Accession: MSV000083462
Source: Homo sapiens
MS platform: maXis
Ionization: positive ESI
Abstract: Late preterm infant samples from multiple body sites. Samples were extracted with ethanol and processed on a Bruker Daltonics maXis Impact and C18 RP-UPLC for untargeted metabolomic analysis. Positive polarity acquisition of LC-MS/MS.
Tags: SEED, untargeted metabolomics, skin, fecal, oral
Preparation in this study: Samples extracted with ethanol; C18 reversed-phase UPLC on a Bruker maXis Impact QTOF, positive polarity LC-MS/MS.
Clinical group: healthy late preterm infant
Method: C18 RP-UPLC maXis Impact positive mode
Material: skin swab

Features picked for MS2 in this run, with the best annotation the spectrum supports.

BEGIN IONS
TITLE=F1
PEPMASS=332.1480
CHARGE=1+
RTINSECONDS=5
105.034 21 C7H5O+ benzoyl
106.038 2
149.059 100 C9H9O2+
150.063 11
215.025 1
END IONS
Best structure, with high confidence: Diethylene glycol dibenzoate, O=C(OCCOCCOC(=O)c1ccccc1)c1ccccc1 (C18H18O5, [M+NH4]+). Confidence 0.97.
Ranked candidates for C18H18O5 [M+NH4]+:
- Diethylene glycol dibenzoate, O=C(OCCOCCOC(=O)c1ccccc1)c1ccccc1, p=0.97
- something else, p=0.03

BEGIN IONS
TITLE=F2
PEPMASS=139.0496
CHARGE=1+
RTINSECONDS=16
66.035 3 C4H4N+ loss of C2H3NO2
93.045 100 C5H5N2+ loss of CH2O2
94.049 6
95.061 10 C5H7N2+ loss of CO2
97.041 1 C4H5N2O+ loss of C2H2O
121.039 63 C6H5N2O+ loss of H2O
122.041 5
139.049 19 C6H7N2O2+ precursor
END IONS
Urocanic acid, C6H6N2O2, [M+H]+, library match (level 2). SMILES O=C(O)C=Cc1c[nH]cn1

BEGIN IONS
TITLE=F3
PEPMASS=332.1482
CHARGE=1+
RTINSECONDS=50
95.049 1
105.033 19 C7H5O+ benzoyl
144.066 1
149.059 100 C9H9O2+
150.063 11
151.062 1
END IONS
Best structure, with high confidence: Diethylene glycol dibenzoate, O=C(OCCOCCOC(=O)c1ccccc1)c1ccccc1 (C18H18O5, [M+NH4]+). Likely class: Benzene and substituted derivatives. Confidence 0.97.
Ranked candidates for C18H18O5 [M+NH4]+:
- Diethylene glycol dibenzoate, O=C(OCCOCCOC(=O)c1ccccc1)c1ccccc1, p=0.97
- something else, p=0.03

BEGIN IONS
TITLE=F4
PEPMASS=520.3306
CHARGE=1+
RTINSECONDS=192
89.060 71 C4H9O2+
133.085 100 C6H13O3+
134.088 11
175.094 6
177.111 41 C8H17O4+
221.138 7 C10H21O5+
267.156 10 C15H23O4+
337.103 16
503.304 24 C22H47O12+ loss of NH3
504.307 6
END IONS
Best structure, with high confidence: undecaethylene glycol, OCCOCCOCCOCCOCCOCCOCCOCCOCCOCCOCCO (C22H46O12, [M+NH4]+). Confidence 0.94.
Ranked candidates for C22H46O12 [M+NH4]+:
- undecaethylene glycol, OCCOCCOCCOCCOCCOCCOCCOCCOCCOCCOCCO, p=0.94
- something else, p=0.06

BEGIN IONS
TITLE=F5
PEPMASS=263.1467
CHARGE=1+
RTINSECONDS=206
83.086 28 C6H11+
97.101 81 C7H13+
107.086 42 C8H11+
125.096 100 C8H13O+
135.081 26 C9H11O+
153.089 17
171.100 24 C9H15O3+ loss of C3H8O3
189.110 36 C9H17O4+ loss of C3H6O2
227.125 28
245.136 15
END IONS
[M+H]+ of C12H22O6. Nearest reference: MG 9:1;O2; the fit is partial.

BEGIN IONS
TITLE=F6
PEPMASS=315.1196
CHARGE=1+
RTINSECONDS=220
105.033 36 C7H5O+ benzoyl
105.069 2
106.035 2
107.049 36 C7H7O+
108.051 2
121.062 1
133.064 24 C9H9O+
134.065 3
149.058 100 C9H9O2+
150.062 7
END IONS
Best structure, with high confidence: Diethylene glycol dibenzoate, O=C(OCCOCCOC(=O)c1ccccc1)c1ccccc1 (C18H18O5, [M+H]+). Likely class: Benzene and substituted derivatives. Confidence 0.91.
Ranked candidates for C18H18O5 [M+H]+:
- Diethylene glycol dibenzoate, O=C(OCCOCCOC(=O)c1ccccc1)c1ccccc1, p=0.91
- something else, p=0.09

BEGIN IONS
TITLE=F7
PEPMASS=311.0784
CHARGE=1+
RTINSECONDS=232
92.050 16 C6H6N+
108.044 35 C6H6NO+
154.060 11 C6H8N3O2+
155.066 8
156.010 38
156.075 100 C6H10N3O2+
157.077 5
173.058 8 C6H9N2O4+
245.101 13 C12H13N4O2+ loss of H2O2S
311.078 17 C12H15N4O4S+ precursor
END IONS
The ion is C12H15N4O4S+. Confidence 1.00.

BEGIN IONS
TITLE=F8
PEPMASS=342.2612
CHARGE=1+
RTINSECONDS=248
105.033 100 C7H5O+
106.037 8
123.115 53 C9H15+
131.083 8
140.145 9 C9H18N+
163.074 89 C10H11O2+
164.077 8
215.024 8
221.115 8
342.262 84 C19H36NO4+ precursor
END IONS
The ion is C19H36NO4+. Confidence 0.94.

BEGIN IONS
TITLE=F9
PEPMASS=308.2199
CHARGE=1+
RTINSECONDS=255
122.058 6 C7H8NO+
123.066 4
136.074 8 C8H10NO+
178.121 5
179.129 14
192.137 6 C12H18NO+
262.213 12
290.209 76 C18H28NO2+ loss of H2O
291.213 10
308.219 100 C18H30NO3+ precursor
END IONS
C18H30NO3+; most likely C18H29NO3 as [M+H]+. No structure assigned. Confidence 0.99.
Ranked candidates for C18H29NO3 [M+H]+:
- 1-hydroxy-12-(5-hydroxy-6-methylpyridin-2-yl)dodecan-6-one, Cc1nc(CCCCCCC(=O)CCCCCO)ccc1O, p=0.07
- CCCCCc1nc(CCCCCCCC(=O)O)ccc1O (in silico), p=0.06
- something else, p=0.87

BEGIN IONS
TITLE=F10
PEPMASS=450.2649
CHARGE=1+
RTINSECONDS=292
97.101 11 C7H13+
125.095 39 C8H13O+
171.100 23
189.110 40
227.126 100 C12H19O4+
228.129 15
245.136 59 C12H21O5+
397.217 20
415.228 25 C21H35O8+ loss of H2O + NH3
416.232 8
END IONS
Best ion formula, uncertain: C21H40NO9+.

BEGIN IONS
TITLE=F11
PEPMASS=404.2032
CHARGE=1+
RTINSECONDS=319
93.069 16 C7H9+
105.029 5
105.070 100 C8H9+
111.042 6 C6H7O2+
119.047 5
121.064 76 C8H9O+
122.066 9
129.053 10 C6H9O3+
147.064 7 C6H11O4+
149.057 6
END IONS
C22H30NO6+; most likely C22H26O6 as [M+NH4]+. No structure assigned. Confidence 0.95.
Ranked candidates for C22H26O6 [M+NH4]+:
- Cc1ccc(C2OC3COC(c4ccc(C)cc4)OC3C(C(O)CO)O2)cc1, p=0.47
- Cc1ccc(C2OCC(C(O)C(O)C3COC(c4ccc(C)cc4)O3)O2)cc1, p=0.09
- Cc1ccccc1C1OC2COC(c3ccccc3C)OC2C(C(O)CO)O1, p=0.04
- Cc1ccc(C2OCC(C3OC(c4ccc(C)cc4)OC3C(O)CO)O2)cc1, p=0.03
- something else, p=0.37

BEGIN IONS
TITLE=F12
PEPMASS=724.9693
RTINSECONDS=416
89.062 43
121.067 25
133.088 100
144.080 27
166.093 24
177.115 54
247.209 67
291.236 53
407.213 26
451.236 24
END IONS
Not annotated.

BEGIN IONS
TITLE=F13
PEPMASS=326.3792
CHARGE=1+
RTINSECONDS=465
186.221 17 C12H28N+
187.226 2
326.380 100 C22H48N+ precursor
END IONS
Didecyl-dimethylammonium, CCCCCCCCCC[N+](C)(C)CCCCCCCCCC or a close isomer (C22H48N, [M]+). Confidence 0.96.
Ranked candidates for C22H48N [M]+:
- Didecyl-dimethylammonium, CCCCCCCCCC[N+](C)(C)CCCCCCCCCC, p=0.96
- something else, p=0.04

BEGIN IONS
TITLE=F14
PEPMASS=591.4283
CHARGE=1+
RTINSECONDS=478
271.206 1
289.253 1
393.352 2
411.364 100 C29H47O+
412.368 35
413.369 5
429.380 4
430.382 2
589.432 65
591.434 7
END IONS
C35H59O7+; most likely C35H58O7 as [M+H]+. No structure assigned. Confidence 0.95.
Ranked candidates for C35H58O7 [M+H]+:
- CCC(CCC(C)C1CCC2C3C(=O)C=C4CC(OC5OC(CO)C(O)C(O)C5O)CCC4(C)C3CCC12C)C(C)C, p=0.47
- something else, p=0.53

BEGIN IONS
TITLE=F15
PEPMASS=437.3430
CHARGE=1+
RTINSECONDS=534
107.086 5 C8H11+
135.078 6
135.115 6
137.131 8 C10H17+
149.096 7 C10H13O+
233.192 5 C16H25O+
235.171 12 C15H23O2+
287.236 27 C20H31O+
423.365 11
437.343 100 C30H45O2+ precursor
END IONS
The ion is C30H45O2+. Confidence 0.99.

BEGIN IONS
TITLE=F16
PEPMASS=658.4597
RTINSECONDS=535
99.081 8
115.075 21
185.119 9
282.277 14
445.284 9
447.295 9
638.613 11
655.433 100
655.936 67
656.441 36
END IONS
No confident match or formula.

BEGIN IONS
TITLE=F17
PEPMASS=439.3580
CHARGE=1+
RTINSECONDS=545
109.103 5 C8H13+
119.085 4 C9H11+
123.115 4
135.118 4 C10H15+
147.117 5 C11H15+
149.094 7
189.163 4 C14H21+
233.189 5 C16H25O+
287.236 8 C20H31O+
439.357 100 C30H47O2+ precursor
END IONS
The ion is C30H47O2+. Confidence 0.95.

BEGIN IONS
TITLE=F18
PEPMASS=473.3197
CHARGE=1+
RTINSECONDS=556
249.066 11 C13H14O3P+
305.130 62 C17H22O3P+
306.137 13
307.116 5
361.126 4
361.194 100 C21H30O3P+
362.194 27
363.173 6
417.256 20 C25H38O3P+ loss of C4H8
473.321 5 C29H46O3P+ precursor
END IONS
C29H46O3P+; most likely C29H45O3P as [M+H]+. No structure assigned. Confidence 0.94.
Ranked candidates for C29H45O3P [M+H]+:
- CC(C)(C)c1ccc(OP(C)(=O)Oc2ccc(C(C)(C)C)cc2C(C)(C)C)c(C(C)(C)C)c1, p=0.25
- bis(2,4-ditert-butylphenyl) methyl phosphite, COP(Oc1ccc(C(C)(C)C)cc1C(C)(C)C)Oc1ccc(C(C)(C)C)cc1C(C)(C)C, p=0.14
- Cc1cc(C(C)(C)C)c(OP(O)Oc2ccc(C(C)(C)C)cc2C(C)(C)C)c(C(C)(C)C)c1, p=0.11
- something else, p=0.50
